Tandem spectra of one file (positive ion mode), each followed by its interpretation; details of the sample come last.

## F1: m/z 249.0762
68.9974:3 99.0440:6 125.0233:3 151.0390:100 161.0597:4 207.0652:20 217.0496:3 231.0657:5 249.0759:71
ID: Ion C13H13O5+, likely [M+H]+ of C13H12O5; structure open. RT 1.2 min.
Candidates for C13H12O5 [M+H]+, with the chance of each: Aloenin aglycone, COc1cc(-c2c(C)cc(O)cc2O)oc(=O)c1 28%; 6-(2,6-dimethoxyphenyl)-4-hydroxypyran-2-one, COc1cccc(OC)c1-c1cc(O)cc(=O)o1 5%; none of these 67%
Peak formulas, by exact mass: 99.0440 C5H7O2+; 151.0390 C8H7O3+ loss of C5H6O2; 207.0652 C11H11O4+ loss of C2H2O; 231.0657 C13H11O4+ loss of H2O; 249.0759 C13H13O5+ (precursor)

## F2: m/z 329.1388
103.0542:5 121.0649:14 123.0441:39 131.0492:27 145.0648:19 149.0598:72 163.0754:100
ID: Ion formula C19H21O5+; adduct and structure open. RT 1.5 min.
Candidates, with the chance of each: 1,7-bis(3,4-dihydroxyphenyl)-6-hydroxyheptan-3-one, O=C(CCc1ccc(O)c(O)c1)CCC(O)Cc1ccc(O)c(O)c1 as [M+H-H2O]+ 29%; Hirsutanonol, O=C(CCc1ccc(O)c(O)c1)CC(O)CCc1ccc(O)c(O)c1 as [M+H-H2O]+ 10%; hirsutanone, O=C(C=CCCc1ccc(O)c(O)c1)CCc1ccc(O)c(O)c1 as [M+H]+ 5%; none of these 56%
Peak formulas, by exact mass: 103.0542 C8H7+; 121.0649 C8H9O+; 123.0441 C7H7O2+; 131.0492 C9H7O+; 145.0648 C10H9O+; 149.0598 C9H9O2+; 163.0754 C10H11O2+

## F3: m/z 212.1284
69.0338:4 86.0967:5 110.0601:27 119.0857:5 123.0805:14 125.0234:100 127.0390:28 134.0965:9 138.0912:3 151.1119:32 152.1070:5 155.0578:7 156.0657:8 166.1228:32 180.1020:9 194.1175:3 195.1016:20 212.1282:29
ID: Ion formula C11H18NO3+; adduct and structure open. Likely class: Pyrans. RT 2.3 min.
Peak formulas, by exact mass: 86.0967 C5H12N+; 110.0601 C6H8NO+; 119.0857 C9H11+ loss of C2H7NO3; 123.0805 C8H11O+ loss of C3H7NO2; 125.0234 C6H5O3+ loss of C5H13N; 127.0390 C6H7O3+ loss of C5H11N; 134.0965 C9H12N+ loss of C2H6O3; 151.1119 C10H15O+ loss of CH3NO2; 152.1070 C9H14NO+ loss of C2H4O2; 156.0657 C7H10NO3+ loss of C4H8; 166.1228 C10H16NO+ loss of CH2O2; 180.1020 C10H14NO2+ loss of CH4O; 195.1016 C11H15O3+ loss of NH3; 212.1282 C11H18NO3+ (precursor)

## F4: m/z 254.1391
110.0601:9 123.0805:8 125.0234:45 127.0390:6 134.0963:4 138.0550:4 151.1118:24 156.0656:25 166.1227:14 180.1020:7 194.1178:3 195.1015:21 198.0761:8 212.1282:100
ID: Level 2: N-[1-(4-methoxy-6-oxopyran-2-yl)-2-methylbutyl]acetamide | C13H19NO4 | [M+H]+ | CCC(C)C(NC(C)=O)c1cc(OC)cc(=O)o1 No standard was run, so an isomer is possible. Compound class: Organoheterocyclic compounds / Pyrans. RT 2.3 min.
Peak formulas, by exact mass: 110.0601 C6H8NO+; 123.0805 C8H11O+; 125.0234 C6H5O3+; 127.0390 C6H7O3+; 134.0963 C9H12N+; 138.0550 C7H8NO2+; 151.1118 C10H15O+; 156.0656 C7H10NO3+ loss of C6H10O; 166.1227 C10H16NO+ loss of C3H4O3; 180.1020 C10H14NO2+ loss of C3H6O2; 194.1178 C11H16NO2+ loss of C2H4O2; 195.1015 C11H15O3+ loss of C2H5NO; 198.0761 C9H12NO4+ loss of C4H8; 212.1282 C11H18NO3+ loss of C2H2O

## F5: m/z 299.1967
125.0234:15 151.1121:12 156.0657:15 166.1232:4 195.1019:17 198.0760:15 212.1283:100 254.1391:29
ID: Tentative composition C15H27N2O4+. RT 2.3 min.
Peak formulas, by exact mass: 125.0234 C6H5O3+; 151.1121 C10H15O+; 156.0657 C7H10NO3+; 166.1232 C10H16NO+; 195.1019 C11H15O3+; 198.0760 C9H12NO4+; 212.1283 C11H18NO3+ loss of C4H9NO; 254.1391 C13H20NO4+ loss of C2H7N

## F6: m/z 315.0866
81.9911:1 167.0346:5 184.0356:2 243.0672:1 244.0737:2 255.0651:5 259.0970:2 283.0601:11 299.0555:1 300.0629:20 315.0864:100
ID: C17H14O6, [M+H]+: Odoratin or an isomer (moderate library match). COc1ccc(-c2coc3cc(O)c(OC)cc3c2=O)cc1O. (Phenylpropanoids and polyketides > Isoflavonoids). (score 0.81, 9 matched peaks). RT 3.8 min.
Peak formulas, by exact mass: 167.0346 C8H7O4+; 244.0737 C14H12O4+•; 255.0651 C15H11O4+ loss of C2H4O2; 259.0970 C15H15O4+ loss of C2O2; 283.0601 C16H11O5+ loss of CH4O; 299.0555 C16H11O6+ loss of CH4; 300.0629 C16H12O6+•; 315.0864 C17H15O6+ (precursor)

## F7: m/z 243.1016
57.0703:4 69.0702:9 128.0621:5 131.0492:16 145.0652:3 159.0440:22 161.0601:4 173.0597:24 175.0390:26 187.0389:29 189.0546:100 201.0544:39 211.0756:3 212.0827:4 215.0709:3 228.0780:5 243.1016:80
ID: Ion formula C15H15O3+; adduct and structure open. Likely class: Coumarins and derivatives. RT 4.3 min.
Peak formulas, by exact mass: 69.0702 C5H9+; 131.0492 C9H7O+; 159.0440 C10H7O2+ loss of C5H8O; 161.0601 C10H9O2+ loss of C5H6O; 173.0597 C11H9O2+ loss of C4H6O; 175.0390 C10H7O3+ loss of C5H8; 187.0389 C11H7O3+ loss of C4H8; 189.0546 C11H9O3+ loss of C4H6; 201.0544 C12H9O3+ loss of C3H6; 243.1016 C15H15O3+ (precursor)

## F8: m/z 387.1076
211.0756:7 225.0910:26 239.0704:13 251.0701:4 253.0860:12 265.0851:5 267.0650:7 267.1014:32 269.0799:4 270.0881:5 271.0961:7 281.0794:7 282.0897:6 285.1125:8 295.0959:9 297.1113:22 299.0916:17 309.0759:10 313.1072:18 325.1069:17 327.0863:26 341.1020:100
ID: Ion C20H19O8+, likely [M+H]+ of C20H18O8; structure open. Likely class: Benzene and substituted derivatives. RT 4.4 min.
Candidates for C20H18O8 [M+H]+, with the chance of each: Terphenolide, COc1cc(-c2ccc(O)cc2)c(OC)c(O)c1C1=CC(=O)OC1CC(=O)O 31%; COc1c(C2=CC(=O)CC(OC)C(=O)O2)cc(O)c(-c2ccc(O)cc2)c1O 10%; COc1cc(C2=CC(=O)OC2CC(=O)O)c(OC)c(O)c1-c1ccc(O)cc1 4%; none of these 55%
Peak formulas, by exact mass: 211.0756 C14H11O2+; 225.0910 C15H13O2+; 239.0704 C15H11O3+; 253.0860 C16H13O3+; 265.0851 C17H13O3+; 267.0650 C16H11O4+; 267.1014 C17H15O3+; 269.0799 C16H13O4+; 271.0961 C16H15O4+; 285.1125 C17H17O4+; 295.0959 C18H15O4+ loss of C2H4O4; 297.1113 C18H17O4+ loss of C2H2O4; 299.0916 C17H15O5+ loss of C3H4O3; 309.0759 C18H13O5+ loss of C2H6O3; 313.1072 C18H17O5+ loss of C2H2O3; 325.1069 C19H17O5+ loss of CH2O3; 327.0863 C18H15O6+ loss of C2H4O2; 341.1020 C19H17O6+ loss of CH2O2

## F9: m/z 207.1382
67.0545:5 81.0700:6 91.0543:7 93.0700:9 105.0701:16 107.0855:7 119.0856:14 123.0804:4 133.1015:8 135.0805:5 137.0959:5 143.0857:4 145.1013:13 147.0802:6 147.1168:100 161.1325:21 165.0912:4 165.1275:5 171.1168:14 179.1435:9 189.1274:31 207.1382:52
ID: Ion formula C13H19O2+; adduct and structure open. RT 8.2 min.
Peak formulas, by exact mass: 67.0545 C5H7+; 81.0700 C6H9+; 91.0543 C7H7+; 93.0700 C7H9+; 105.0701 C8H9+; 107.0855 C8H11+; 119.0856 C9H11+ loss of C4H8O2; 133.1015 C10H13+ loss of C3H6O2; 135.0805 C9H11O+ loss of C4H8O; 137.0959 C9H13O+ loss of C4H6O; 143.0857 C11H11+ loss of C2H8O2; 145.1013 C11H13+ loss of C2H6O2; 147.0802 C10H11O+ loss of C3H8O; 147.1168 C11H15+ loss of C2H4O2; 161.1325 C12H17+ loss of CH2O2; 165.0912 C10H13O2+ loss of C3H6; 165.1275 C11H17O+ loss of C2H2O; 171.1168 C13H15+ loss of 2 H2O; 179.1435 C12H19O+ loss of CO; 189.1274 C13H17O+ loss of H2O; 207.1382 C13H19O2+ (precursor)

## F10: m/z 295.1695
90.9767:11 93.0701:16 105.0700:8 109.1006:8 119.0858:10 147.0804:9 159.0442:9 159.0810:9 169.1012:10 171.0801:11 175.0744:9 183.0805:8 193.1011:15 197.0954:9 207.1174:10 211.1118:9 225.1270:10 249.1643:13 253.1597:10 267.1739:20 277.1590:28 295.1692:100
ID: Ion formula C20H23O2+; adduct and structure open. RT 11.2 min.
Peak formulas, by exact mass: 93.0701 C7H9+; 105.0700 C8H9+; 109.1006 C8H13+; 119.0858 C9H11+; 147.0804 C10H11O+; 159.0442 C10H7O2+; 159.0810 C11H11O+; 169.1012 C13H13+; 171.0801 C12H11O+; 175.0744 C11H11O2+; 183.0805 C13H11O+; 193.1011 C15H13+; 197.0954 C14H13O+ loss of C6H10O; 207.1174 C16H15+ loss of C4H8O2; 211.1118 C15H15O+ loss of C5H8O; 225.1270 C16H17O+ loss of C4H6O; 249.1643 C19H21+ loss of CH2O2; 253.1597 C18H21O+ loss of C2H2O; 267.1739 C19H23O+ loss of CO; 277.1590 C20H21O+ loss of H2O; 295.1692 C20H23O2+ (precursor)

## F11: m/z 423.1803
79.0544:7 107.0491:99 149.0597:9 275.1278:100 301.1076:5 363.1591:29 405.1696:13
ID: Ion C25H27O6+, likely [M+H]+ of C25H26O6; structure open. Likely class: Benzopyrans. RT 13.1 min.
Candidates for C25H26O6 [M+H]+, with the chance of each: CC1Oc2c3c(c(C(CC(=O)O)c4ccccc4)c(O)c2C(=O)C1C)OC(C)(C)C=C3 19%; CC1Oc2c(c(O)c3c(c2C(CC(=O)O)c2ccccc2)OC(C)(C)C=C3)C(=O)C1C 19%; none of these 62%
Peak formulas, by exact mass: 79.0544 C6H7+; 107.0491 C7H7O+; 149.0597 C9H9O2+; 275.1278 C16H19O4+; 301.1076 C17H17O5+; 363.1591 C23H23O4+ loss of C2H4O2; 405.1696 C25H25O5+ loss of H2O

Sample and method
Acquired on: Q Exactive
Study design: A library of natural product samples arranged in multi-well plates was profiled by LC-MS/MS in positive mode on a Q Exactive for GNPS spectral library building. No treatment comparison is designed.
Preparation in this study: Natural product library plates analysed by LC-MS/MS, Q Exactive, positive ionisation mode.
Material: natural product library plate
Method: Q Exactive, positive mode
Title: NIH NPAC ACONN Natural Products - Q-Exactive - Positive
